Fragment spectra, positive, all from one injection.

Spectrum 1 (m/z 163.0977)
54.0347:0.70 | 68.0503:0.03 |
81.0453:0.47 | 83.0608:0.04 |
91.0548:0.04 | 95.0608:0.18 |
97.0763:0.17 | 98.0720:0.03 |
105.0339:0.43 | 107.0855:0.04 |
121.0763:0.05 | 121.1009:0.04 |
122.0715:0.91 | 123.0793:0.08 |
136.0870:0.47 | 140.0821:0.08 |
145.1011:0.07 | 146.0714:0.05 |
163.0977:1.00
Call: The ion is C8H11N4+. Estimated probability 1.00. RT = 9.9 min.
Peak assignments: 54.0347 C3H4N+ | 81.0453 C4H5N2+ loss of C4H6N2 | 83.0608 C4H7N2+ loss of C4H4N2 | 95.0608 C5H7N2+ loss of C3H4N2 | 97.0763 C5H9N2+ loss of C3H2N2 | 121.0763 C7H9N2+ loss of CH2N2 | 122.0715 C6H8N3+ loss of C2H3N | 136.0870 C7H10N3+ loss of HCN | 146.0714 C8H8N3+ loss of NH3 | 163.0977 C8H11N4+ precursor

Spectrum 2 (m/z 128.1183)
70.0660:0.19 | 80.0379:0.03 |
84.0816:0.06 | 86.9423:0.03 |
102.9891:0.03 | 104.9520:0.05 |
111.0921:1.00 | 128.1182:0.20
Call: The ion is C6H14N3+. Estimated probability 1.00. RT = 10.1 min.
Peak assignments: 70.0660 C4H8N+ loss of C2H6N2 | 84.0816 C5H10N+ loss of CH4N2 | 111.0921 C6H11N2+ loss of NH3 | 128.1182 C6H14N3+ precursor
Chance of each structure for C6H13N3 [M+H]+: (2-methyl-1,4,5,6-tetrahydropyrimidin-6-yl)methanamine, CC1=NCCC(CN)N1: 12% | 3-(3-aminopropylamino)propanenitrile, N#CCCNCCCN: 6% | something else: 82%

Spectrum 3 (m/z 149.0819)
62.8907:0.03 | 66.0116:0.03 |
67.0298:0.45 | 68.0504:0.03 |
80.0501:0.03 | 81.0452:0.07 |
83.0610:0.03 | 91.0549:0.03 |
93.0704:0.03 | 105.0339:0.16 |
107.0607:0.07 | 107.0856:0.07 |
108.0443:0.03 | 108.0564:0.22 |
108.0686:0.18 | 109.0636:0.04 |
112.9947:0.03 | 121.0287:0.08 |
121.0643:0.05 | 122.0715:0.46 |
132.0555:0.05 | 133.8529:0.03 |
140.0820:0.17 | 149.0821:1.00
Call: The ion is C7H9N4+. Estimated probability 1.00. RT = 10.2 min.
Peak assignments: 67.0298 C3H3N2+ loss of C4H6N2 | 68.0504 C4H6N+ loss of C3H3N3 | 80.0501 C5H6N+ loss of C2H3N3 | 81.0452 C4H5N2+ loss of C3H4N2 | 83.0610 C4H7N2+ loss of C3H2N2 | 107.0607 C6H7N2+ loss of CH2N2 | 108.0564 C5H6N3+ loss of C2H3N | 108.0686 C6H8N2+• | 121.0643 C6H7N3+• | 122.0715 C6H8N3+ loss of HCN | 132.0555 C7H6N3+ loss of NH3 | 149.0821 C7H9N4+ precursor

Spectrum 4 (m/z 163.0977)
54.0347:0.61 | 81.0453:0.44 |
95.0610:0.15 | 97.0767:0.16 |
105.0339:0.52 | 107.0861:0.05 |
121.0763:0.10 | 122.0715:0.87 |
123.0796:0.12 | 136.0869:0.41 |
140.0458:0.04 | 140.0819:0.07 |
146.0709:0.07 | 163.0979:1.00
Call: The ion is C8H11N4+. Estimated probability 1.00. RT = 10.3 min.
Peak assignments: 54.0347 C3H4N+ | 81.0453 C4H5N2+ loss of C4H6N2 | 95.0610 C5H7N2+ loss of C3H4N2 | 97.0767 C5H9N2+ loss of C3H2N2 | 121.0763 C7H9N2+ loss of CH2N2 | 122.0715 C6H8N3+ loss of C2H3N | 123.0796 C6H9N3+• | 136.0869 C7H10N3+ loss of HCN | 146.0709 C8H8N3+ loss of NH3 | 163.0979 C8H11N4+ precursor

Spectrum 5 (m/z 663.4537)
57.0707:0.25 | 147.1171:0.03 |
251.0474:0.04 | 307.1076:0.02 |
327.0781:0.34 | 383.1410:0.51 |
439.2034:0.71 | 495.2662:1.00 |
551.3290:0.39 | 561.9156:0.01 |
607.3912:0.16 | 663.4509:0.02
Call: Unknown. RT = 10.4 min

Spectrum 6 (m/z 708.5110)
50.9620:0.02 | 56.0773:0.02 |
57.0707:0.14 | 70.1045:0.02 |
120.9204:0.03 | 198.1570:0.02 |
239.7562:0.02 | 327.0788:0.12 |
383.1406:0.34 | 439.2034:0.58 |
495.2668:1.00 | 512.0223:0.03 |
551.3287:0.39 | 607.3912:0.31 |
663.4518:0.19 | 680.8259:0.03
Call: No annotation. RT = 10.4 min

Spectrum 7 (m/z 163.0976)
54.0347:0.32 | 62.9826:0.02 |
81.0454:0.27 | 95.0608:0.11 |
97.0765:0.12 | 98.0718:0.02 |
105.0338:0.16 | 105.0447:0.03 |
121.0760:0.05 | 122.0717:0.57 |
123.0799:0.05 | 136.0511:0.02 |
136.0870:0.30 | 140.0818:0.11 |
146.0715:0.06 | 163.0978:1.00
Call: The ion is C8H11N4+. Estimated probability 1.00. RT = 10.6 min.
Peak assignments: 54.0347 C3H4N+ | 81.0454 C4H5N2+ loss of C4H6N2 | 95.0608 C5H7N2+ loss of C3H4N2 | 97.0765 C5H9N2+ loss of C3H2N2 | 98.0718 C4H8N3+ loss of C4H3N | 105.0447 C6H5N2+ loss of C2H6N2 | 121.0760 C7H9N2+ loss of CH2N2 | 122.0717 C6H8N3+ loss of C2H3N | 136.0870 C7H10N3+ loss of HCN | 146.0715 C8H8N3+ loss of NH3 | 163.0978 C8H11N4+ precursor

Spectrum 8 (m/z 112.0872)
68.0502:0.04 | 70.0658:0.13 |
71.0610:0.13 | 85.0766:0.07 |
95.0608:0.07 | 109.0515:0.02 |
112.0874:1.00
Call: The ion is C5H10N3+. Estimated probability 1.00. RT = 11.0 min.
Peak assignments: 68.0502 C4H6N+ loss of CH4N2 | 70.0658 C4H8N+ loss of CH2N2 | 71.0610 C3H7N2+ loss of C2H3N | 85.0766 C4H9N2+ loss of HCN | 95.0608 C5H7N2+ loss of NH3 | 112.0874 C5H10N3+ precursor

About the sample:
Source: Homo sapiens
Mass spectrometer: Q Exactive
Study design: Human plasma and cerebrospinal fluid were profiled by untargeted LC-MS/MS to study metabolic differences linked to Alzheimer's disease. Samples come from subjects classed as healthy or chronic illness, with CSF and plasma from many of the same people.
Clinical group: healthy
Material: blood plasma
Extract: methanol-water (4:1)
Method: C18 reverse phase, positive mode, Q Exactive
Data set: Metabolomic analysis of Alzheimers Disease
Tags: Alzheimer's, Plasma, CSF
Accession: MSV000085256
